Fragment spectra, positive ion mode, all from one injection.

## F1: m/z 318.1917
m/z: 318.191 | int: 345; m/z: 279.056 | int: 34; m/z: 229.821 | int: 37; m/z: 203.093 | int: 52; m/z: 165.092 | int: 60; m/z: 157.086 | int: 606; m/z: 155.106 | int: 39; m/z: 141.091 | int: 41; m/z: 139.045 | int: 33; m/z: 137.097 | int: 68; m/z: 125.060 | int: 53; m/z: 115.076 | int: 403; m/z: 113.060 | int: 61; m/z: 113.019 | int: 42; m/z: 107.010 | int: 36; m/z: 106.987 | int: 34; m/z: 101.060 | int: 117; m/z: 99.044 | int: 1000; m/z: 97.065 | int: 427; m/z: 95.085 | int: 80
Likely formula C15H24O6 ([M+NH4]+, ion C15H28NO6+). (p = 0.92). Retention 1.8 min.

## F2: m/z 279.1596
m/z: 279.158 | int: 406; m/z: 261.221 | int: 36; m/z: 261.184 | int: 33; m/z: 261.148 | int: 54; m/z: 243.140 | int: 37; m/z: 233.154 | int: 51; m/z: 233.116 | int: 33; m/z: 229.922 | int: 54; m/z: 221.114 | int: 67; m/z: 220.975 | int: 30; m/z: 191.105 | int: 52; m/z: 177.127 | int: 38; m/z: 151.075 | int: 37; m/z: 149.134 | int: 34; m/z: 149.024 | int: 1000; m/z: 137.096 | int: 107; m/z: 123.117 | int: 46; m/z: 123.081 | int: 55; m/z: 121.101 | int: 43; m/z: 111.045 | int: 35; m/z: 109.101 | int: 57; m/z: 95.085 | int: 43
Likely formula C16H22O4 ([M+H]+, ion C16H23O4+). (p = 0.91). Retention 1.9 min.
Structure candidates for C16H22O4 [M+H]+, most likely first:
Dibutyl phthalate, CCCCOC(=O)c1ccccc1C(=O)OCCCC, p=0.10
Octyl hydrogen phthalate, CCCCCCCCOC(=O)c1ccccc1C(=O)O, p=0.03
Diisobutyl phthalate, CC(C)COC(=O)c1ccccc1C(=O)OCC(C)C, p=0.03
something else, p=0.84

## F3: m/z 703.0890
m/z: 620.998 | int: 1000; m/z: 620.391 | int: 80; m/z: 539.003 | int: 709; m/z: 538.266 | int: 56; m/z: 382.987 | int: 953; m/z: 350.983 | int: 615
C21H24FN4O22+ fits the precursor and fragments; [M+H]+ of C21H23FN4O22. Structure not assigned. Retention 2.7 min.

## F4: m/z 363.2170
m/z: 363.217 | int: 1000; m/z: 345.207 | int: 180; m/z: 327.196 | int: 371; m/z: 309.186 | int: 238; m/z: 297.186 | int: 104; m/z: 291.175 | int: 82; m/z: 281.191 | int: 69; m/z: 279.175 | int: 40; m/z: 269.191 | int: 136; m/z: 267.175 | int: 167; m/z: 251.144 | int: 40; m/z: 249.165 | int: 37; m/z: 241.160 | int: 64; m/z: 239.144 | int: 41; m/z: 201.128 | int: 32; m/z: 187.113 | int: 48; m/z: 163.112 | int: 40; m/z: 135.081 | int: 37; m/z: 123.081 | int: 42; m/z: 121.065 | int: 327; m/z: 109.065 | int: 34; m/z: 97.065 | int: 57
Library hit: Hydrocortisone; C21H30O5; [M+H]+; CC12CCC(=O)C=C1CCC1C2C(O)CC2(C)C1CCC2(O)C(=O)CO. Retention 3.0 min.

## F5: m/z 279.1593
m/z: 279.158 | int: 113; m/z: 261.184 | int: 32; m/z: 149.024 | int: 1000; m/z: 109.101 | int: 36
Formula C16H22O4, ion [M+H]+. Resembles Dibutyl phthalate (CCCCOC(=O)c1ccccc1C(=O)OCCCC) but not peak for peak; possibly an isomer. Class: Benzene and substituted derivatives. Retention 4.2 min.

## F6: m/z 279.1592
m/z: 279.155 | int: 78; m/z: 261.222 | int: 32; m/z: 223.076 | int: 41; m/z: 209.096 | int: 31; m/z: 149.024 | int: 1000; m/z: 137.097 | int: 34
Level 3: C16H22O4 | [M+H]+ | Dibutyl phthalate or isomer | CCCCOC(=O)c1ccccc1C(=O)OCCCC. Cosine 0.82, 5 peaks. Retention 4.6 min.

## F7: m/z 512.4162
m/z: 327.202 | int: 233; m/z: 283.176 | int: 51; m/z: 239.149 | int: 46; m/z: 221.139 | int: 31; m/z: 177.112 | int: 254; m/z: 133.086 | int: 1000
Likely formula C26H54O8 ([M+NH4]+, ion C26H58NO8+). (p = 0.96). Retention 7.1 min.
Structure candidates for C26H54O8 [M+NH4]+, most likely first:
Dodecylheptaglycol, CCCCCCCCCCCCOCCOCCOCCOCCOCCOCCOCCO, p=0.38
CCCCCCCCCCC(C)OCCOCCOCCOCCOCCOCCOCCO (in silico), p=0.04
CCCCCCCC(CCCC)OCCOCCOCCOCCOCCOCCOCCO, p=0.04
something else, p=0.54

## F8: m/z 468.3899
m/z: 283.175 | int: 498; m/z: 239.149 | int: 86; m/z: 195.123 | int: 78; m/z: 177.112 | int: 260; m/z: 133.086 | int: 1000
Likely formula C24H50O7 ([M+NH4]+, ion C24H54NO7+). (p = 0.96). Retention 7.2 min.
Structure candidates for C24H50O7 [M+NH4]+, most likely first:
Hexaethylene glycol monododecyl ether, CCCCCCCCCCCCOCCOCCOCCOCCOCCOCCO, p=0.30
CCCCCCCCCCC(C)OCCOCCOCCOCCOCCOCCO (in silico), p=0.07
CC(C)CC(C)CC(CC(C)C)OCCOCCOCCOCCOCCOCCO, p=0.07
something else, p=0.56

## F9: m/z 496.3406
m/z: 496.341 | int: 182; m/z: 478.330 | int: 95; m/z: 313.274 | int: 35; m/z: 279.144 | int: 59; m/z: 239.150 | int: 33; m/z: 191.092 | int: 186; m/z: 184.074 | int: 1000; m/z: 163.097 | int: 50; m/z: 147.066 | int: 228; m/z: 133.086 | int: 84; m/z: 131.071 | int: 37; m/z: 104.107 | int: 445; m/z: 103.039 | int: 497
lysophosphatidylcholine; LPC 16:0; C24H50NO7P; [M+H]+. Retention 7.5 min.

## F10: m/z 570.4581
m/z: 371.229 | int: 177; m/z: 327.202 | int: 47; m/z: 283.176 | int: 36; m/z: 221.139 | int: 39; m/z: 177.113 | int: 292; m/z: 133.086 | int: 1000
Likely formula C29H60O9 ([M+NH4]+, ion C29H64NO9+). Likely class: Organooxygen compounds. (p = 0.92). Retention 7.5 min.
Structure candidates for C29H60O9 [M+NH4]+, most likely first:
CCCCCCCCCCCC(C)OCCOCCOCCOCCOCCOCCOCCOCCO, p=0.27
CCCCCCCCCCCCCOCCOCCOCCOCCOCCOCCOCCOCCO, p=0.18
something else, p=0.55

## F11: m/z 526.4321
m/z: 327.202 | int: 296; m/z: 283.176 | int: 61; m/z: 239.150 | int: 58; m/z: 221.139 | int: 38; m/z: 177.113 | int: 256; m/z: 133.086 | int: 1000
Likely formula C27H56O8 ([M+NH4]+, ion C27H60NO8+). Likely class: Organooxygen compounds. (p = 0.98). Retention 7.7 min.
Structure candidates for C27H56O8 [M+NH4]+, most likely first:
CCCCCCCCCCCCCOCCOCCOCCOCCOCCOCCOCCO, p=0.17
CCCCCCCCCCCC(C)OCCOCCOCCOCCOCCOCCOCCO (in silico), p=0.09
something else, p=0.74

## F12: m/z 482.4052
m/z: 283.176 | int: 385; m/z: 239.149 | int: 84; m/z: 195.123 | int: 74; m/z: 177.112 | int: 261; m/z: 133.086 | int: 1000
Likely formula C25H52O7 ([M+NH4]+, ion C25H56NO7+). Likely class: Organooxygen compounds. (p = 0.90). Retention 7.8 min.
Structure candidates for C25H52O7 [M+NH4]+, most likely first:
CCCCCCCCCCCCCOCCOCCOCCOCCOCCOCCO, p=0.24
CCCCCCCCCCCC(C)OCCOCCOCCOCCOCCOCCO (in silico), p=0.08
something else, p=0.68

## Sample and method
Species: Homo sapiens
Acquired on: LTQ Velos ETD
This injection: clinical group: reference population (no known metabolic disease); material: cerebrospinal fluid; method: lipidomics LC-MS/MS positive mode
Study: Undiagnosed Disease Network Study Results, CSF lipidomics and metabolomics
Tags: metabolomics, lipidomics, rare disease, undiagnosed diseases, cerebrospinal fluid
